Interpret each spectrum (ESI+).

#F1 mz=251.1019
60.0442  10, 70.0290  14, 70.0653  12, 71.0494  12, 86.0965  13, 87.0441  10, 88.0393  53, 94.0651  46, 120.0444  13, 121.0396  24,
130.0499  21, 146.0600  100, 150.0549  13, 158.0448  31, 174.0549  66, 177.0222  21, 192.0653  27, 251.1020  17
Fragments: 174.0549 C10H8NO2+, 146.0600 C9H8NO+, 88.0393 C3H6NO2+. [M+H]+ of C12H14N2O4; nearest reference CC(=O)NC(CC(=O)c1ccccc1N)C(=O)O, or a close isomer. Retention 137 s.

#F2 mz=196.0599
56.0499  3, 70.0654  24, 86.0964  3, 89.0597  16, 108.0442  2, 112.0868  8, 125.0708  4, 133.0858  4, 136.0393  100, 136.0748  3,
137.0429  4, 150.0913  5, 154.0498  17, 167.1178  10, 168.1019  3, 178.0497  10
Assigned ions: 178.0497 C9H8NO3+, 154.0498 C7H8NO3+, 136.0393 C7H6NO2+. C9H10NO4+; most likely C9H9NO4 as [M+H]+. No structure assigned. Likely class: Benzene and substituted derivatives. Retention 57 s.
Candidates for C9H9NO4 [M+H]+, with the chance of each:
  3-Acetamido-4-hydroxybenzoic acid, CC(=O)Nc1cc(C(=O)O)ccc1O, p=0.13
  something else, p=0.87

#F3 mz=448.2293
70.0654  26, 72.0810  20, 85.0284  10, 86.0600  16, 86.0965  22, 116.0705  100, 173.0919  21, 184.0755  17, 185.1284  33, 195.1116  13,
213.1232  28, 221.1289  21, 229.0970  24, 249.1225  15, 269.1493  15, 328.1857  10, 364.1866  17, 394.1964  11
Assigned ions: 213.1232 C10H17N2O3+, 185.1284 C9H17N2O2+, 116.0705 C5H10NO2+, 70.0654 C4H8N+. C19H34N3O9+; most likely C19H33N3O9 as [M+H]+. No structure assigned. Likely class: Carboxylic acids and derivatives. Retention 94 s.

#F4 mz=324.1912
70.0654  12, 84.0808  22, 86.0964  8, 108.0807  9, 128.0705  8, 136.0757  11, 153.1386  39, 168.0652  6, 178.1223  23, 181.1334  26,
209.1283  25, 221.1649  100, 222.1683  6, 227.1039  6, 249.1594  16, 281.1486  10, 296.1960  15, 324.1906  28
Fragment formulas: 221.1649 C13H21N2O+, 209.1283 C11H17N2O2+, 181.1334 C10H17N2O+, 178.1223 C11H16NO+, 153.1386 C9H17N2+, 84.0808 C5H10N+. C16H26N3O4+; most likely C16H25N3O4 as [M+H]+. No structure assigned. Retention 136 s.

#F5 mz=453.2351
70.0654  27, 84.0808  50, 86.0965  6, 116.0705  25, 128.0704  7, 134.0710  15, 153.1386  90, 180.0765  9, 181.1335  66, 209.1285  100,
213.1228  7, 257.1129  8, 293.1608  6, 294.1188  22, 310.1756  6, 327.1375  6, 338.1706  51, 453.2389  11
Fragment formulas: 209.1285 C11H17N2O2+, 153.1386 C9H17N2+. C21H33N4O7+; most likely C21H32N4O7 as [M+H]+. No structure assigned. Likely class: Polypeptides. Retention 107 s.

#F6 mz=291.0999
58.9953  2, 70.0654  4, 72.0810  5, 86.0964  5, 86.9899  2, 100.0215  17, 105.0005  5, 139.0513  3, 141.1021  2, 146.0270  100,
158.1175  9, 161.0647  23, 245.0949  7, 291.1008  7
Peaks explained: 146.0270 C5H8NO2S+, 100.0215 C4H6NS+. C11H19N2O5S+; most likely C11H18N2O5S as [M+H]+. No structure assigned. Likely class: Carboxylic acids and derivatives. Retention 78 s.

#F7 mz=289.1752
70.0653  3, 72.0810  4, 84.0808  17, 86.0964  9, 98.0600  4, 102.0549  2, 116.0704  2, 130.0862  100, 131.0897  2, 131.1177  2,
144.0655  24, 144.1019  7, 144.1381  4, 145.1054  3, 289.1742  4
Fragment formulas: 144.1019 C7H14NO2+, 130.0862 C6H12NO2+, 86.0964 C5H12N+, 84.0808 C5H10N+, 72.0810 C4H10N+, 70.0653 C4H8N+. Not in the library, but it fragments like ValylIsoleucine (CCC(C)C(NC(=O)C(N)C(C)C)C(=O)O) offset by +58.0055 = +C2H2O2. 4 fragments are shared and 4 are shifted. Likely C13H24N2O5, observed as [M+H]+. The link is tentative. Retention 68 s.

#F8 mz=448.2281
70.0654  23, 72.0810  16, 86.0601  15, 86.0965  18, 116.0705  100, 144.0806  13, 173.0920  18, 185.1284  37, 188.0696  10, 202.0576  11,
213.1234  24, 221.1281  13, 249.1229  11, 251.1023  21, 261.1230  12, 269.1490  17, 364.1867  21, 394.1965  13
Peaks explained: 213.1234 C10H17N2O3+, 185.1284 C9H17N2O2+, 116.0705 C5H10NO2+. C19H34N3O9+; most likely C19H33N3O9 as [M+H]+. No structure assigned. Likely class: Carboxylic acids and derivatives. Retention 64 s.

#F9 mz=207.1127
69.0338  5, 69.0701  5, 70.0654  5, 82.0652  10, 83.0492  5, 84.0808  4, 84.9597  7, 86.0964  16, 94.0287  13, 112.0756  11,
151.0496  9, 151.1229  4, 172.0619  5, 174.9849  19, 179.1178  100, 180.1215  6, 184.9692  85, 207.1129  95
Peaks explained: 179.1178 C10H15N2O+, 151.0496 C7H7N2O2+, 112.0756 C6H10NO+, 94.0287 C5H4NO+, 86.0964 C5H12N+, 82.0652 C5H8N+. Ion formula C11H15N2O2+; adduct and structure open. Retention 132 s.

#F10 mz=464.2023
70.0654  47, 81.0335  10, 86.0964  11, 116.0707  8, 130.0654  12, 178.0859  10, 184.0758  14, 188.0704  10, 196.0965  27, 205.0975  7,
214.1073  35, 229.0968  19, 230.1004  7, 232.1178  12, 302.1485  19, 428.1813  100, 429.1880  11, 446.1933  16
Peaks explained: 428.1813 C22H26N3O6+, 70.0654 C4H8N+. C22H30N3O8+; most likely C22H29N3O8 as [M+H]+. No structure assigned. Likely class: Carboxylic acids and derivatives. Retention 114 s.
Candidates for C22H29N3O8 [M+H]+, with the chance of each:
  O=C(O)C(Cc1c[nH]c2ccccc12)NC(=O)C1CCCN1CC(=O)C(O)C(O)C(O)CO (in silico), p=0.07
  O=C(O)C(Cc1c[nH]c2ccccc12)NC(=O)C1CCCN1CC1(O)OC(CO)C(O)C1O (in silico), p=0.04
  something else, p=0.89

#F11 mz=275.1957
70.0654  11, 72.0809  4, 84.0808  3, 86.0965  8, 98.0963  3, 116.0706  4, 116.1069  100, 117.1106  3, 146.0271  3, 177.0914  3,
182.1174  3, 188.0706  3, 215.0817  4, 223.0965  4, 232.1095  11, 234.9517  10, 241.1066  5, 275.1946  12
Fragment formulas: 116.1069 C6H14NO+, 70.0654 C4H8N+. C13H27N2O4+; most likely C13H26N2O4 as [M+H]+. No structure assigned. Likely class: Carboxylic acids and derivatives. Retention 94 s.

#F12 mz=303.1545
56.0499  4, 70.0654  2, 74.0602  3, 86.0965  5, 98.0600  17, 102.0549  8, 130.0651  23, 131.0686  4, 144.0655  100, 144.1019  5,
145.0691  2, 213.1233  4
Fragments: 144.1019 C7H14NO2+, 144.0655 C6H10NO3+, 130.0651 C9H8N+, 102.0549 C4H8NO2+, 98.0600 C5H8NO+, 86.0965 C5H12N+. C13H23N2O6+; most likely C13H22N2O6 as [M+H]+. No structure assigned. Likely class: Carboxylic acids and derivatives. Retention 96 s.

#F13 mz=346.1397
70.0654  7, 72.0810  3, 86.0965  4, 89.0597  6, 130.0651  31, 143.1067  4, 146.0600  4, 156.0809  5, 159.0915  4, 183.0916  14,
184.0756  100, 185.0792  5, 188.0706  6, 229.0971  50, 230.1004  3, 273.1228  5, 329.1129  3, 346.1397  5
Peaks explained: 229.0971 C13H13N2O2+, 184.0756 C12H10NO+. Formula only (level 4): C17H19N3O5, [M+H]+. Retention 139 s.

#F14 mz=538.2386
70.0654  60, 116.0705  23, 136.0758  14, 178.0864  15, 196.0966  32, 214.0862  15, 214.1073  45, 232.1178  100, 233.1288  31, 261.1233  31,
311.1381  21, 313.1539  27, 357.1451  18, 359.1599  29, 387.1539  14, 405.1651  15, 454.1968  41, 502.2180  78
C25H36N3O10+; most likely C25H35N3O10 as [M+H]+. No structure assigned. Retention 81 s.
Candidates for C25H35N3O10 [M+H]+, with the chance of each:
  O=C(CN1CCCC1C(=O)NC(Cc1ccc(O)cc1)C(=O)N1CCCC1C(=O)O)C(O)C(O)C(O)CO (in silico), p=0.08
  O=C(CNC(Cc1ccc(O)cc1)C(=O)N1CCCC1C(=O)N1CCCC1C(=O)O)C(O)C(O)C(O)CO (in silico), p=0.03
  something else, p=0.89

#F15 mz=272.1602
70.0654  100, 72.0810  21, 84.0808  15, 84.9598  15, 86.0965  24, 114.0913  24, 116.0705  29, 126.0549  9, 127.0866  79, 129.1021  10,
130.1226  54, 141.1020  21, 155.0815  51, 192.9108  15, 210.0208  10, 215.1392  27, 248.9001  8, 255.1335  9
Fragments: 127.0866 C6H11N2O+, 70.0654 C4H8N+. C12H22N3O4+; most likely C12H21N3O4 as [M+H]+. No structure assigned. Retention 62 s.

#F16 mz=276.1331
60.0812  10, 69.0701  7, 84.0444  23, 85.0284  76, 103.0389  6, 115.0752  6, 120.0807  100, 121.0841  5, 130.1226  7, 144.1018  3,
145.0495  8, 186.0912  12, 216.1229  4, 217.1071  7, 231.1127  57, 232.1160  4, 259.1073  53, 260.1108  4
Peaks explained: 120.0807 C8H10N+, 85.0284 C4H5O2+. Ion formula C14H18N3O3+; adduct and structure open. Likely class: Carboxylic acids and derivatives. Retention 60 s.
Candidates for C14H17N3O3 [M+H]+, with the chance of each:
  Cyclo(S-Phe-S-Gln), NC(=O)CCC1NC(=O)C(Cc2ccccc2)NC1=O, p=0.30
  something else, p=0.70

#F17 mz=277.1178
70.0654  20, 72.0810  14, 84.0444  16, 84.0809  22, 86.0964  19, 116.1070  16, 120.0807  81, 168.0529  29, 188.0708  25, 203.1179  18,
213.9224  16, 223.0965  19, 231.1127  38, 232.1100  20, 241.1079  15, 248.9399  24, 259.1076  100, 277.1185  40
Main product ions: 259.1076 C14H15N2O3+, 231.1127 C13H15N2O2+, 120.0807 C8H10N+. C14H17N2O4+; most likely C14H16N2O4 as [M+H]+. No structure assigned. Likely class: Carboxylic acids and derivatives. Retention 98 s.
Candidates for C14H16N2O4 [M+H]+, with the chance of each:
  3-(5-benzyl-3,6-dioxopiperazin-2-yl)propanoic acid, O=C(O)CCC1NC(=O)C(Cc2ccccc2)NC1=O, p=0.33
  something else, p=0.67

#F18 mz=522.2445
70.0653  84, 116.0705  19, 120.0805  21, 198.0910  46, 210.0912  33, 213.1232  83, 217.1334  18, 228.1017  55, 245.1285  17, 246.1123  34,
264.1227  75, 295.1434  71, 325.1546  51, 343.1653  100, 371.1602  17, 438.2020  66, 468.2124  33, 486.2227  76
Assigned ions: 343.1653 C19H23N2O4+, 213.1232 C10H17N2O3+, 70.0653 C4H8N+. C25H36N3O9+; most likely C25H35N3O9 as [M+H]+. No structure assigned. Likely class: Carboxylic acids and derivatives. Retention 102 s.
Candidates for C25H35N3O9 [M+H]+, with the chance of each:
  O=C(CNC(Cc1ccccc1)C(=O)N1CCCC1C(=O)N1CCCC1C(=O)O)C(O)C(O)C(O)CO (in silico), p=0.14
  O=C(O)C1CCCN1C(=O)C1CCCN1C(=O)C(Cc1ccccc1)NCC1(O)OC(CO)C(O)C1O (in silico), p=0.04
  something else, p=0.82

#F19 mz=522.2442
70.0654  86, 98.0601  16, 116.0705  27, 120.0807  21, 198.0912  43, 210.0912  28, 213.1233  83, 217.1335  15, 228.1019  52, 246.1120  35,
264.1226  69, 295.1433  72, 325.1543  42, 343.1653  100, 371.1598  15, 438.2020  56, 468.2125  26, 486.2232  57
C25H36N3O9+; most likely C25H35N3O9 as [M+H]+. No structure assigned. Likely class: Carboxylic acids and derivatives. Retention 133 s.
Candidates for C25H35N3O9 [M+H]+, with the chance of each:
  O=C(CNC(Cc1ccccc1)C(=O)N1CCCC1C(=O)N1CCCC1C(=O)O)C(O)C(O)C(O)CO (in silico), p=0.14
  O=C(O)C1CCCN1C(=O)C1CCCN1C(=O)C(Cc1ccccc1)NCC1(O)OC(CO)C(O)C1O (in silico), p=0.04
  something else, p=0.82

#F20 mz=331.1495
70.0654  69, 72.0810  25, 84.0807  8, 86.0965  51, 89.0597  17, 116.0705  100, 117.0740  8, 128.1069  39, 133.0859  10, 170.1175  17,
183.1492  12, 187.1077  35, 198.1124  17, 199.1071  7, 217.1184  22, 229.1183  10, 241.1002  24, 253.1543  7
C14H23N2O7+; most likely C14H22N2O7 as [M+H]+. No structure assigned. Retention 67 s.

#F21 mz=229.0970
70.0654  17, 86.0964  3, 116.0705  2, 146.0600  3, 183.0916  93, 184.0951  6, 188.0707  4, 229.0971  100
Assigned ions: 188.0707 C11H10NO2+, 183.0916 C12H11N2+, 70.0654 C4H8N+. Tentative composition C13H13N2O2+. Retention 132 s.

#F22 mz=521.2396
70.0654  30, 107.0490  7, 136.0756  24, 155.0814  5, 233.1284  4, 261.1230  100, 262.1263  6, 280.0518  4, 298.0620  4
Fragments: 261.1230 C14H17N2O3+, 233.1284 C13H17N2O2+, 155.0814 C7H11N2O2+, 136.0756 C8H10NO+, 107.0490 C7H7O+, 70.0654 C4H8N+. Ion formula C28H33N4O6+; adduct and structure open. Likely class: Carboxylic acids and derivatives. Retention 72 s.

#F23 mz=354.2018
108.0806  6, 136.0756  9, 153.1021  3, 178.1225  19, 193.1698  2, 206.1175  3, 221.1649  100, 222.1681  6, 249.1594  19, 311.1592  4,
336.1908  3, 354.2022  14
Tentative composition C17H28N3O5+. Retention 122 s.

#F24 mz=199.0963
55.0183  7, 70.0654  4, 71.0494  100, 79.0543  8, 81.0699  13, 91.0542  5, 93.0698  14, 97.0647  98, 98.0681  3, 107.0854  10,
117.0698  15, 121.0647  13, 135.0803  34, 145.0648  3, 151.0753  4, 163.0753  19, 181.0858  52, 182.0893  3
Main product ions: 97.0647 C6H9O+, 71.0494 C4H7O+. C10H15O4+; most likely C10H14O4 as [M+H]+. No structure assigned. Retention 137 s.
Candidates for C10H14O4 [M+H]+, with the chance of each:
  O=C1C=C(O)CC(CC2CCCO2)O1 (in silico), p=0.05
  Curvulide A, CC1CCC(O)C2OC2C=CC(=O)O1, p=0.05
  Stagonolide d, CC1OC(=O)CCC(O)C=CC2OC12, p=0.03
  something else, p=0.87

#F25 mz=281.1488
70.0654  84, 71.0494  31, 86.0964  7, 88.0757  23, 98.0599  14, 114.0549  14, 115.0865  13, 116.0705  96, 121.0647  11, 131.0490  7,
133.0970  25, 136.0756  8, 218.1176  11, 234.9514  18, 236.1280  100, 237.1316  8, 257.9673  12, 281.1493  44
Fragments: 236.1280 C13H18NO3+, 116.0705 C5H10NO2+. Tentative composition C14H21N2O4+. Retention 117 s.
Candidates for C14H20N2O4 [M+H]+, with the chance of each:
  NCCCC(NC(Cc1ccccc1)C(=O)O)C(=O)O, p=0.16
  2-amino-5-[[2-(4-methoxyphenyl)acetyl]amino]pentanoic acid, COc1ccc(CC(=O)NCCCC(N)C(=O)O)cc1, p=0.07
  NCCCC(NC(=O)CCc1ccc(O)cc1)C(=O)O (in silico), p=0.03
  something else, p=0.74

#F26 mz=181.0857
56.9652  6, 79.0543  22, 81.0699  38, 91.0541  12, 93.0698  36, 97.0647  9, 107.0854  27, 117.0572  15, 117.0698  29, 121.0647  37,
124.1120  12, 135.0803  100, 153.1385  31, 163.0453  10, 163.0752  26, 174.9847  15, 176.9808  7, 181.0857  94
Fragment formulas: 135.0803 C9H11O+, 121.0647 C8H9O+, 93.0698 C7H9+, 81.0699 C6H9+. Ion formula C10H13O3+; adduct and structure open. Possibly an in-source product of F24. Retention 138 s.

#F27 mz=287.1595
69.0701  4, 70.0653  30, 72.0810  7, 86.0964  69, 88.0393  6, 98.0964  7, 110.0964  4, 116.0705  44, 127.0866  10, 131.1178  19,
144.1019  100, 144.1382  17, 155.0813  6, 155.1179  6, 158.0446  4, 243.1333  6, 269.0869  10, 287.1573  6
C13H23N2O5+; most likely C13H22N2O5 as [M+H]+. No structure assigned. Likely class: Carboxylic acids and derivatives. Retention 88 s.

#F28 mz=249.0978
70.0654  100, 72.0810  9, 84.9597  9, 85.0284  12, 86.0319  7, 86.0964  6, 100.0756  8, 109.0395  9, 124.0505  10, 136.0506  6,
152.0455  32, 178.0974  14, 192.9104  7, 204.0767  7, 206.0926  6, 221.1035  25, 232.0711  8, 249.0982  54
Assigned ions: 221.1035 C10H13N4O2+, 178.0974 C9H12N3O+, 152.0455 C6H6N3O2+, 70.0654 C4H8N+. Ion formula C11H13N4O3+; adduct and structure open. Likely class: Carboxylic acids and derivatives. Retention 90 s.

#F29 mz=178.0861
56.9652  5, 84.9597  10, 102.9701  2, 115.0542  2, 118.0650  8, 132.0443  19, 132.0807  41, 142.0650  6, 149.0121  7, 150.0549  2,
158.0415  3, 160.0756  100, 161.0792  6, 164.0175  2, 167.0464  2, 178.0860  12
Fragments: 160.0756 C10H10NO+, 132.0807 C9H10N+, 132.0443 C8H6NO+. C10H12NO2+; most likely C10H11NO2 as [M+H]+. No structure assigned. Retention 91 s.
Candidates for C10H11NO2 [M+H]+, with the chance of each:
  3-(2-hydroxyethyl)-1,3-dihydroindol-2-one, O=C1Nc2ccccc2C1CCO, p=0.08
  3-hydroxy-1,3,4,5-tetrahydro-1-benzazepin-2-one, O=C1Nc2ccccc2CCC1O, p=0.08
  3a-Hydroxyfuroindoline, OC12CCOC1Nc1ccccc12, p=0.04
  CC1c2ccccc2NC(=O)C1O (in silico), p=0.03
  something else, p=0.77

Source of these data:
Organism: Homo sapiens
MS platform: Q Exactive
Study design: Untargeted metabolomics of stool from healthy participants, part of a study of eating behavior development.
Clinical group: healthy
Material: stool
Method: C18 RP-UHPLC, Q Exactive, positive mode
Extract: ethanol-water (9:1)
Title: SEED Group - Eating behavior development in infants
Keywords: Metabolomics
